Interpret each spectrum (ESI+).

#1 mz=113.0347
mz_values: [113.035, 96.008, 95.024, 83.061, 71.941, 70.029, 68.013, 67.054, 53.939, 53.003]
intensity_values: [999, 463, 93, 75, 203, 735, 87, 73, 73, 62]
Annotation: Formula C4H4N2O2, ion [M+H]+. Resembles Uracil ([nH]1c(=O)cc[nH]c1=O) but not peak for peak; possibly an isomer. Belongs to Organoheterocyclic compounds > Diazines. Observed at 4.7 min.
Assigned peaks: m/z 113.035 C4H5N2O2+ (precursor); m/z 96.008 C4H2NO2+ loss of NH3; m/z 95.024 C4H3N2O+ loss of H2O; m/z 70.029 C3H4NO+ loss of HNCO; m/z 68.013 C3H2NO+ loss of CH3NO; m/z 53.003 C3HO+ loss of CH4N2O

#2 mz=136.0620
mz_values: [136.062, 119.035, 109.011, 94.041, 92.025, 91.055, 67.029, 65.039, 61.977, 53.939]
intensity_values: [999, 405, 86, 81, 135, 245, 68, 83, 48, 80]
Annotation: The ion is C5H6N5+. Class: Imidazopyrimidines. Estimated probability 1.00. Observed at 4.8 min.
Assigned peaks: m/z 136.062 C5H6N5+ (precursor); m/z 119.035 C5H3N4+ loss of NH3; m/z 94.041 C4H4N3+ loss of CH2N2; m/z 92.025 C4H2N3+ loss of CH4N2; m/z 67.029 C3H3N2+ loss of C2H3N3

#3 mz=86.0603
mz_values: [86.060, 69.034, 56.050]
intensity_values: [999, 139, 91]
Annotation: The ion is C4H8NO+. Estimated probability 0.99. Observed at 4.8 min.
Assigned peaks: m/z 86.060 C4H8NO+ (precursor); m/z 69.034 C4H5O+ loss of NH3; m/z 56.050 C3H6N+ loss of CH2O

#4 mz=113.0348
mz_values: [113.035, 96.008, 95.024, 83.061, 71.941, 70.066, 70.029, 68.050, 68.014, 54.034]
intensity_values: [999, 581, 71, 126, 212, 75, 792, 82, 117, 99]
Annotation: C4H4N2O2, [M+H]+: Uracil or an isomer (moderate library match). [nH]1c(=O)cc[nH]c1=O. Class: Organoheterocyclic compounds > Diazines. Observed at 5.0 min.
Assigned peaks: m/z 113.035 C4H5N2O2+ (precursor); m/z 96.008 C4H2NO2+ loss of NH3; m/z 95.024 C4H3N2O+ loss of H2O; m/z 70.029 C3H4NO+ loss of HNCO; m/z 68.014 C3H2NO+ loss of CH3NO

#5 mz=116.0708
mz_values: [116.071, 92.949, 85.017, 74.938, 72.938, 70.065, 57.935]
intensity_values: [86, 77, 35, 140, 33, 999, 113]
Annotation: The ion is C5H10NO2+. Class: Carboxylic acids and derivatives. Estimated probability 1.00. Observed at 5.1 min.
Possible structures for C5H9NO2 [M+H]+ (probability): Proline, O=C(O)C1CCCN1 (0.39); something else (0.61)
Assigned peaks: m/z 116.071 C5H10NO2+ (precursor); m/z 70.065 C4H8N+ loss of CH2O2

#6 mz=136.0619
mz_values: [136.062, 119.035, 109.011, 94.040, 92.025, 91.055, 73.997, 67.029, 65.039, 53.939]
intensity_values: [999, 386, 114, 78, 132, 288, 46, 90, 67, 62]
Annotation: The ion is C5H6N5+. Class: Imidazopyrimidines. Estimated probability 1.00. Observed at 5.2 min.
Assigned peaks: m/z 136.062 C5H6N5+ (precursor); m/z 119.035 C5H3N4+ loss of NH3; m/z 94.040 C4H4N3+ loss of CH2N2; m/z 92.025 C4H2N3+ loss of CH4N2; m/z 67.029 C3H3N2+ loss of C2H3N3

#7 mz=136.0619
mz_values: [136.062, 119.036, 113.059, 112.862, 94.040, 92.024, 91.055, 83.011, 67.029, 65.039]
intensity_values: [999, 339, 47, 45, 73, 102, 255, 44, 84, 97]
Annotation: The ion is C5H6N5+. Class: Imidazopyrimidines. Estimated probability 1.00. Observed at 5.3 min.
Assigned peaks: m/z 136.062 C5H6N5+ (precursor); m/z 119.036 C5H3N4+ loss of NH3; m/z 94.040 C4H4N3+ loss of CH2N2; m/z 92.024 C4H2N3+ loss of CH4N2; m/z 67.029 C3H3N2+ loss of C2H3N3

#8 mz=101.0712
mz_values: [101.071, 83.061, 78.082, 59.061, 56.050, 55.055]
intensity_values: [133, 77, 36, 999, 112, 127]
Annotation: C4H9N2O+; most likely C4H8N2O as [M+H]+. No structure assigned. Estimated probability 0.89. Observed at 5.6 min.
Assigned peaks: m/z 101.071 C4H9N2O+ (precursor); m/z 83.061 C4H7N2+ loss of H2O; m/z 59.061 C2H7N2+ loss of C2H2O; m/z 56.050 C3H6N+ loss of CH3NO

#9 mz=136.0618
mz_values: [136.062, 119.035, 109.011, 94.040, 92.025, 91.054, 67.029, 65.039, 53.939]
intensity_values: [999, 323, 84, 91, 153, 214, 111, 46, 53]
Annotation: The ion is C5H6N5+. Class: Imidazopyrimidines. Estimated probability 1.00. Observed at 5.7 min.
Assigned peaks: m/z 136.062 C5H6N5+ (precursor); m/z 119.035 C5H3N4+ loss of NH3; m/z 94.040 C4H4N3+ loss of CH2N2; m/z 92.025 C4H2N3+ loss of CH4N2; m/z 67.029 C3H3N2+ loss of C2H3N3

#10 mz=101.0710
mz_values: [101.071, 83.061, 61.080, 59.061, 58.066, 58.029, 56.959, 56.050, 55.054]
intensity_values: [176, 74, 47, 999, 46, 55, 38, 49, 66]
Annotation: The ion is C4H9N2O+. Estimated probability 0.95. Observed at 5.8 min.
Assigned peaks: m/z 101.071 C4H9N2O+ (precursor); m/z 83.061 C4H7N2+ loss of H2O; m/z 59.061 C2H7N2+ loss of C2H2O; m/z 58.066 C3H8N+ loss of HNCO; m/z 58.029 C2H4NO+ loss of C2H5N; m/z 56.050 C3H6N+ loss of CH3NO

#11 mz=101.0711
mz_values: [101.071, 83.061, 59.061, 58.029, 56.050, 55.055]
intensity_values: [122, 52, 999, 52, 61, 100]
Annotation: C4H9N2O+; most likely C4H8N2O as [M+H]+. No structure assigned. Estimated probability 0.89. Observed at 5.9 min.
Assigned peaks: m/z 101.071 C4H9N2O+ (precursor); m/z 83.061 C4H7N2+ loss of H2O; m/z 59.061 C2H7N2+ loss of C2H2O; m/z 58.029 C2H4NO+ loss of C2H5N; m/z 56.050 C3H6N+ loss of CH3NO

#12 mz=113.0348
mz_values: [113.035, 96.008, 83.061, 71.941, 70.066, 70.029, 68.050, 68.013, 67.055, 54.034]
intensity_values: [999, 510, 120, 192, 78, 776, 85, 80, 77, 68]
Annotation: Formula C4H4N2O2, ion [M+H]+. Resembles Uracil (O=c1cc[nH]c(=O)[nH]1) but not peak for peak; possibly an isomer. (Diazines). Observed at 6.1 min.
Assigned peaks: m/z 113.035 C4H5N2O2+ (precursor); m/z 96.008 C4H2NO2+ loss of NH3; m/z 70.029 C3H4NO+ loss of HNCO; m/z 68.013 C3H2NO+ loss of CH3NO

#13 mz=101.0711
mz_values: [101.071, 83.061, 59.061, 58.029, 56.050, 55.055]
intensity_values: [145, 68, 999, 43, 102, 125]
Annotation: C4H9N2O+; most likely C4H8N2O as [M+H]+. No structure assigned. Estimated probability 0.89. Observed at 6.3 min.
Assigned peaks: m/z 101.071 C4H9N2O+ (precursor); m/z 83.061 C4H7N2+ loss of H2O; m/z 59.061 C2H7N2+ loss of C2H2O; m/z 58.029 C2H4NO+ loss of C2H5N; m/z 56.050 C3H6N+ loss of CH3NO

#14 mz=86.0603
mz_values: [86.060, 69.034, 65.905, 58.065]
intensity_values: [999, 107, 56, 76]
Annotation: The ion is C4H8NO+. Estimated probability 0.97. Observed at 6.4 min.
Possible structures for C4H7NO [M+H]+ (probability): 3-aminobut-3-en-2-one, C=C(N)C(C)=O (0.28); Methacrylamide, C=C(C)C(N)=O (0.11); crotonoamide, CC=CC(N)=O (0.09); cyclopropanecarboxamide, NC(=O)C1CC1 (0.03); something else (0.49)
Assigned peaks: m/z 86.060 C4H8NO+ (precursor); m/z 69.034 C4H5O+ loss of NH3; m/z 58.065 C3H8N+ loss of CO

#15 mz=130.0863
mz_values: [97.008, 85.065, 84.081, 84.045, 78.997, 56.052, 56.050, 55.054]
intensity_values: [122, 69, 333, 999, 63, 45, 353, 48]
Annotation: The ion is C6H12NO2+. Estimated probability 1.00. Observed at 6.7 min.
Assigned peaks: m/z 85.065 C5H9O+ loss of CH3NO; m/z 84.081 C5H10N+ loss of CH2O2; m/z 84.045 C4H6NO+ loss of C2H6O; m/z 56.050 C3H6N+ loss of C3H6O2; m/z 55.054 C4H7+ loss of C2H5NO2

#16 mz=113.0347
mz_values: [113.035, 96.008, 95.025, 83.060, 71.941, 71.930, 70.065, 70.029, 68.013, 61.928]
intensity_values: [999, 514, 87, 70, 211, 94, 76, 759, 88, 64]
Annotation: Tentative: Uracil (C4H4N2O2, [M+H]+), [nH]1c(=O)cc[nH]c1=O, or a close isomer. Belongs to Organoheterocyclic compounds / Diazines. Observed at 6.7 min.
Assigned peaks: m/z 113.035 C4H5N2O2+ (precursor); m/z 96.008 C4H2NO2+ loss of NH3; m/z 95.025 C4H3N2O+ loss of H2O; m/z 70.029 C3H4NO+ loss of HNCO; m/z 68.013 C3H2NO+ loss of CH3NO

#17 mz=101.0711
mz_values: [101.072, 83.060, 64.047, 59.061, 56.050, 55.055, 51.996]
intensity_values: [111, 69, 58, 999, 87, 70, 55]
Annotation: C4H9N2O+; most likely C4H8N2O as [M+H]+. No structure assigned. Estimated probability 0.89. Observed at 6.8 min.
Assigned peaks: m/z 101.072 C4H9N2O+ (precursor); m/z 83.060 C4H7N2+ loss of H2O; m/z 59.061 C2H7N2+ loss of C2H2O; m/z 56.050 C3H6N+ loss of CH3NO

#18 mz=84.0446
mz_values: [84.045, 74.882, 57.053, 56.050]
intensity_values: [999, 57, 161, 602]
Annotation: C4H6NO+; most likely C4H5NO as [M+H]+. No structure assigned. Estimated probability 0.90. Observed at 6.8 min.
Possible structures for C4H5NO [M+H]+ (probability): allyl isocyanate, C=CCN=C=O (0.10); something else (0.90)
Assigned peaks: m/z 84.045 C4H6NO+ (precursor); m/z 56.050 C3H6N+ loss of CO

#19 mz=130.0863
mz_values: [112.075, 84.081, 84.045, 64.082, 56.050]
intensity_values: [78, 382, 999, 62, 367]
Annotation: C6H12NO2+; most likely C6H11NO2 as [M+H]+. No structure assigned. Estimated probability 0.87. Observed at 7.7 min.
Assigned peaks: m/z 112.075 C6H10NO+ loss of H2O; m/z 84.081 C5H10N+ loss of CH2O2; m/z 84.045 C4H6NO+ loss of C2H6O; m/z 56.050 C3H6N+ loss of C3H6O2

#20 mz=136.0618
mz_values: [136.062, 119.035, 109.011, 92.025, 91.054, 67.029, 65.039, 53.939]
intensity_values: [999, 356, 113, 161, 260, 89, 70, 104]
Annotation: The ion is C5H6N5+. Class: Imidazopyrimidines. Estimated probability 1.00. Observed at 7.9 min.
Assigned peaks: m/z 136.062 C5H6N5+ (precursor); m/z 119.035 C5H3N4+ loss of NH3; m/z 92.025 C4H2N3+ loss of CH4N2; m/z 67.029 C3H3N2+ loss of C2H3N3

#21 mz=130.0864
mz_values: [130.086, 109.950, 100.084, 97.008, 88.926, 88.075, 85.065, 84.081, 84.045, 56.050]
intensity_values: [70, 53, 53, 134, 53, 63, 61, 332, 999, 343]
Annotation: The ion is C6H12NO2+. Estimated probability 1.00. Observed at 8.3 min.
Assigned peaks: m/z 130.086 C6H12NO2+ (precursor); m/z 85.065 C5H9O+ loss of CH3NO; m/z 84.081 C5H10N+ loss of CH2O2; m/z 84.045 C4H6NO+ loss of C2H6O; m/z 56.050 C3H6N+ loss of C3H6O2

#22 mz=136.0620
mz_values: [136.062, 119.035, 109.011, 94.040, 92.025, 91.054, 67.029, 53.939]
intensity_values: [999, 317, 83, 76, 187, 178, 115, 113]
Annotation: The ion is C5H6N5+. Class: Imidazopyrimidines. Estimated probability 1.00. Observed at 8.5 min.
Assigned peaks: m/z 136.062 C5H6N5+ (precursor); m/z 119.035 C5H3N4+ loss of NH3; m/z 94.040 C4H4N3+ loss of CH2N2; m/z 92.025 C4H2N3+ loss of CH4N2; m/z 67.029 C3H3N2+ loss of C2H3N3

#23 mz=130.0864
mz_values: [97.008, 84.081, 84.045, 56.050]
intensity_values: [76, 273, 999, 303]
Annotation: C6H12NO2+; most likely C6H11NO2 as [M+H]+. No structure assigned. Estimated probability 0.91. Observed at 8.8 min.
Assigned peaks: m/z 84.081 C5H10N+ loss of CH2O2; m/z 84.045 C4H6NO+ loss of C2H6O; m/z 56.050 C3H6N+ loss of C3H6O2

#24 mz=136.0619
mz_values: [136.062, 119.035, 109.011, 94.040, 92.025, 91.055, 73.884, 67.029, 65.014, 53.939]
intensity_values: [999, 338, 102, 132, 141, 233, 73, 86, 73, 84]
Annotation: The ion is C5H6N5+. Class: Imidazopyrimidines. Estimated probability 1.00. Observed at 9.6 min.
Assigned peaks: m/z 136.062 C5H6N5+ (precursor); m/z 119.035 C5H3N4+ loss of NH3; m/z 94.040 C4H4N3+ loss of CH2N2; m/z 92.025 C4H2N3+ loss of CH4N2; m/z 67.029 C3H3N2+ loss of C2H3N3; m/z 65.014 C3HN2+ loss of C2H5N3

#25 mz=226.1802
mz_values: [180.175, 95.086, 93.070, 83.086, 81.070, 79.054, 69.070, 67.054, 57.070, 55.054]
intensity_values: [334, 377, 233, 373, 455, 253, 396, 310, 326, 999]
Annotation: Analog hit: FA 13:1;O2 | [M+H-H2O]+ | delta -0.9840 | +HN -O. That gives C13H24NO2+. Probably O replaced by NH (such as acid to amide); the site is not known. The link is tentative. Observed at 10.0 min.
Assigned peaks: m/z 180.175 C12H22N+ loss of CH2O2; m/z 95.086 C7H11+; m/z 93.070 C7H9+; m/z 83.086 C6H11+; m/z 81.070 C6H9+; m/z 79.054 C6H7+; m/z 69.070 C5H9+; m/z 67.054 C5H7+; m/z 57.070 C4H9+; m/z 55.054 C4H7+

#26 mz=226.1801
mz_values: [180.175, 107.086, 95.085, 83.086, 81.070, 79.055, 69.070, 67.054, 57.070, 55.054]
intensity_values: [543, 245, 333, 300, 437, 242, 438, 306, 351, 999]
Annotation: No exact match. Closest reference: FA 13:1;O2 ([M+H-H2O]+ 227.1642), shifted by -0.9840 (+HN -O). That gives C13H24NO2+. Likely change: O replaced by NH (such as acid to amide). The link is tentative. Observed at 10.1 min.
Assigned peaks: m/z 180.175 C12H22N+ loss of CH2O2; m/z 107.086 C8H11+; m/z 95.085 C7H11+; m/z 83.086 C6H11+; m/z 81.070 C6H9+; m/z 79.055 C6H7+; m/z 69.070 C5H9+; m/z 67.054 C5H7+; m/z 57.070 C4H9+; m/z 55.054 C4H7+

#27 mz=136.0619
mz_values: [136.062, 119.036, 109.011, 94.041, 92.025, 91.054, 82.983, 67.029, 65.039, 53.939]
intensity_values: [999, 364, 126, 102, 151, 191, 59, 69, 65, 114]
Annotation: The ion is C5H6N5+. Class: Imidazopyrimidines. Estimated probability 1.00. Observed at 10.3 min.
Assigned peaks: m/z 136.062 C5H6N5+ (precursor); m/z 119.036 C5H3N4+ loss of NH3; m/z 94.041 C4H4N3+ loss of CH2N2; m/z 92.025 C4H2N3+ loss of CH4N2; m/z 67.029 C3H3N2+ loss of C2H3N3

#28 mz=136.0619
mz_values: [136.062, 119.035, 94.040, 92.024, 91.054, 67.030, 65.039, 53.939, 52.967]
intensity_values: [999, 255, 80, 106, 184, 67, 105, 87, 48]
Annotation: The ion is C5H6N5+. Class: Imidazopyrimidines. Estimated probability 1.00. Observed at 10.5 min.
Assigned peaks: m/z 136.062 C5H6N5+ (precursor); m/z 119.035 C5H3N4+ loss of NH3; m/z 94.040 C4H4N3+ loss of CH2N2; m/z 92.024 C4H2N3+ loss of CH4N2; m/z 67.030 C3H3N2+ loss of C2H3N3

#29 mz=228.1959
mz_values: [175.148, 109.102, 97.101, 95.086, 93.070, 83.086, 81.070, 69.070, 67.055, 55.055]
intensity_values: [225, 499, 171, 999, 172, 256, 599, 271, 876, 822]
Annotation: The ion is C13H26NO2+. Estimated probability 1.00. Observed at 10.6 min.
Assigned peaks: m/z 175.148 C13H19+ loss of 2 H2O + NH3; m/z 109.102 C8H13+; m/z 97.101 C7H13+; m/z 95.086 C7H11+; m/z 93.070 C7H9+; m/z 83.086 C6H11+; m/z 81.070 C6H9+; m/z 69.070 C5H9+; m/z 67.055 C5H7+; m/z 55.055 C4H7+

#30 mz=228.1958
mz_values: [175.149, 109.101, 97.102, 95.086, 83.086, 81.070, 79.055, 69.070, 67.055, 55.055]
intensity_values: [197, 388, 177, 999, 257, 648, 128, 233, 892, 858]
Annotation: The ion is C13H26NO2+. Estimated probability 1.00. Observed at 10.8 min.
Assigned peaks: m/z 175.149 C13H19+ loss of 2 H2O + NH3; m/z 109.101 C8H13+; m/z 97.102 C7H13+; m/z 95.086 C7H11+; m/z 83.086 C6H11+; m/z 81.070 C6H9+; m/z 79.055 C6H7+; m/z 69.070 C5H9+; m/z 67.055 C5H7+; m/z 55.055 C4H7+

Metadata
Mass spectrometer: Orbitrap Fusion Lumos
Study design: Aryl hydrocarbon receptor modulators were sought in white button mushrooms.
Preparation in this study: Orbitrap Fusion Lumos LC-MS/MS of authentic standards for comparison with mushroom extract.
Run type: standard
Material: 2-mercaptobenzothiazole
Dataset: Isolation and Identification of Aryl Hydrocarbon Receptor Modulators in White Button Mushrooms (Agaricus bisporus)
